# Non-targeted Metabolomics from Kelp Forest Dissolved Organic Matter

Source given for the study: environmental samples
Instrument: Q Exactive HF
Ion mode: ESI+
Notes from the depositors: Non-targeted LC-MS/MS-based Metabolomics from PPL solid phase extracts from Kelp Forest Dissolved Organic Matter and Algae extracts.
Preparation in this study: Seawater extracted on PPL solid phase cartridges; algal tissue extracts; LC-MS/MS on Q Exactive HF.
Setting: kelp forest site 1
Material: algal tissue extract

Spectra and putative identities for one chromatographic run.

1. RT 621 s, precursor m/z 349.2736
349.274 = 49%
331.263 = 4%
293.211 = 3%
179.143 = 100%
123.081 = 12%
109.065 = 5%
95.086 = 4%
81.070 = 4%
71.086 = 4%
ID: The ion is C22H37O3+. Likely class: Fatty Acyls.
Peak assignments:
m/z 349.274 C22H37O3+ precursor
m/z 179.143 C12H19O+
m/z 123.081 C8H11O+
m/z 109.065 C7H9O+
m/z 81.070 C6H9+

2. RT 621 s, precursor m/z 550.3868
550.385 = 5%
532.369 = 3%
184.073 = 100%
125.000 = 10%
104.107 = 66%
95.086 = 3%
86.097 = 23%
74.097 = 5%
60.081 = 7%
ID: Level 3: LPC 20:1 | C28H56NO7P | [M+H]+.
Peak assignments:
m/z 550.385 C28H57NO7P+ precursor
m/z 184.073 C5H15NO4P+
m/z 125.000 C2H6O4P+
m/z 104.107 C5H14NO+
m/z 86.097 C5H12N+
m/z 74.097 C4H12N+
m/z 60.081 C3H10N+

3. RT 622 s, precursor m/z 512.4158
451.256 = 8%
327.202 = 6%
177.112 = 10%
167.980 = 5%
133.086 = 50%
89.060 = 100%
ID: Likely formula C26H54O8 ([M+NH4]+, ion C26H58NO8+). Likely class: Organooxygen compounds.
Possible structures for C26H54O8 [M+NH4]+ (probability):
Dodecylheptaglycol, CCCCCCCCCCCCOCCOCCOCCOCCOCCOCCOCCO (0.32)
CCCCCCCCCCC(C)OCCOCCOCCOCCOCCOCCOCCO (in silico) (0.04)
none of these (0.64)
Peak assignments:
m/z 327.202 C14H31O8+
m/z 177.112 C8H17O4+
m/z 133.086 C6H13O3+
m/z 89.060 C4H9O2+

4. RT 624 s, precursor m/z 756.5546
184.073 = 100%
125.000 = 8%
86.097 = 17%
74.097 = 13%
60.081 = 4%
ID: phosphatidylcholine; PC 34:3; C42H78NO8P; [M+H]+. Sum composition; the individual chains are not resolved.
Peak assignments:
m/z 184.073 C5H15NO4P+
m/z 125.000 C2H6O4P+
m/z 86.097 C5H12N+
m/z 74.097 C4H12N+

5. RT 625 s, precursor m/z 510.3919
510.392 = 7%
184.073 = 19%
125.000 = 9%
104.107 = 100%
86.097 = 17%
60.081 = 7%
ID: [M+H]+ of LPC O-18:0, C26H56NO6P; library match, given at the level the spectrum supports. Class: ether lysophosphatidylcholine.
Peak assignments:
m/z 510.392 C26H57NO6P+ precursor
m/z 184.073 C5H15NO4P+
m/z 125.000 C2H6O4P+
m/z 104.107 C5H14NO+
m/z 86.097 C5H12N+
m/z 60.081 C3H10N+

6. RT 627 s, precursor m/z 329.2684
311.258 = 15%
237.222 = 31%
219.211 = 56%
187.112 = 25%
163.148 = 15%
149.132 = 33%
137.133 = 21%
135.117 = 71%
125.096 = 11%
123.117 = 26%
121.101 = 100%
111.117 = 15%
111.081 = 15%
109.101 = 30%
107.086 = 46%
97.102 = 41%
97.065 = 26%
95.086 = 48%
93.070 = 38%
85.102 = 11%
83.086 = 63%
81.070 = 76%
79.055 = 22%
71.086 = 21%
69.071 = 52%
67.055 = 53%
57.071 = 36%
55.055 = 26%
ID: [M+H]+ of MG 16:1, C19H36O4.
Peak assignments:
m/z 311.258 C19H35O3+
m/z 237.222 C16H29O+
m/z 219.211 C16H27+
m/z 163.148 C12H19+
m/z 149.132 C11H17+
m/z 137.133 C10H17+
m/z 135.117 C10H15+
m/z 125.096 C8H13O+
m/z 123.117 C9H15+
m/z 121.101 C9H13+
m/z 111.117 C8H15+
m/z 111.081 C7H11O+
m/z 109.101 C8H13+
m/z 107.086 C8H11+
m/z 97.102 C7H13+
m/z 97.065 C6H9O+
m/z 95.086 C7H11+
m/z 93.070 C7H9+
m/z 85.102 C6H13+
m/z 83.086 C6H11+
m/z 81.070 C6H9+
m/z 79.055 C6H7+
m/z 71.086 C5H11+
m/z 69.071 C5H9+
m/z 67.055 C5H7+
m/z 57.071 C4H9+
m/z 55.055 C4H7+

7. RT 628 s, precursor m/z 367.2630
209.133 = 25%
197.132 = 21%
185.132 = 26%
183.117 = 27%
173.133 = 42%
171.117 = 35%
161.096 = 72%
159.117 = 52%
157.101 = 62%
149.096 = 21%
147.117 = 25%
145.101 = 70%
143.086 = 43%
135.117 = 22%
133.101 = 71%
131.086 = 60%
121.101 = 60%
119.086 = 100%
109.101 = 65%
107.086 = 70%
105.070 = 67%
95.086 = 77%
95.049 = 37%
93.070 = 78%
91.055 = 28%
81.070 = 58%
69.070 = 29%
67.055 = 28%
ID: Precursor ion composition C25H35O2+; no structure assigned.
Peak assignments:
m/z 209.133 C16H17+
m/z 197.132 C15H17+
m/z 185.132 C14H17+
m/z 183.117 C14H15+
m/z 173.133 C13H17+
m/z 171.117 C13H15+
m/z 161.096 C11H13O+
m/z 159.117 C12H15+
m/z 157.101 C12H13+
m/z 149.096 C10H13O+
m/z 147.117 C11H15+
m/z 145.101 C11H13+
m/z 143.086 C11H11+
m/z 135.117 C10H15+
m/z 133.101 C10H13+
m/z 131.086 C10H11+
m/z 121.101 C9H13+
m/z 119.086 C9H11+
m/z 109.101 C8H13+
m/z 107.086 C8H11+
m/z 105.070 C8H9+
m/z 95.086 C7H11+
m/z 95.049 C6H7O+
m/z 93.070 C7H9+
m/z 91.055 C7H7+
m/z 81.070 C6H9+
m/z 69.070 C5H9+
m/z 67.055 C5H7+

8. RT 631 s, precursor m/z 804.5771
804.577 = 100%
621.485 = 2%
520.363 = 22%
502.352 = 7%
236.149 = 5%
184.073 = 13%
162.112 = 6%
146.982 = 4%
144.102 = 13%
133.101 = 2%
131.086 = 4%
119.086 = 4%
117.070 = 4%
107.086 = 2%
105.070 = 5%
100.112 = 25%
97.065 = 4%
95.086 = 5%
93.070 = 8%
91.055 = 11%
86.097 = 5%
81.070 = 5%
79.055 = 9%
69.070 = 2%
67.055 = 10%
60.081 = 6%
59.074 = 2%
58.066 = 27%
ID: Level 3: DGTS 40:10 | C50H77NO7 | [M+H]+. Sum composition; the individual chains are not resolved.
Peak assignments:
m/z 804.577 C50H78NO7+ precursor
m/z 236.149 C10H22NO5+
m/z 162.112 C7H16NO3+
m/z 144.102 C7H14NO2+
m/z 133.101 C10H13+
m/z 131.086 C10H11+
m/z 119.086 C9H11+
m/z 117.070 C9H9+
m/z 107.086 C8H11+
m/z 105.070 C8H9+
m/z 100.112 C6H14N+
m/z 97.065 C6H9O+
m/z 95.086 C7H11+
m/z 93.070 C7H9+
m/z 91.055 C7H7+
m/z 81.070 C6H9+
m/z 79.055 C6H7+
m/z 69.070 C5H9+
m/z 67.055 C5H7+
m/z 58.066 C3H8N+
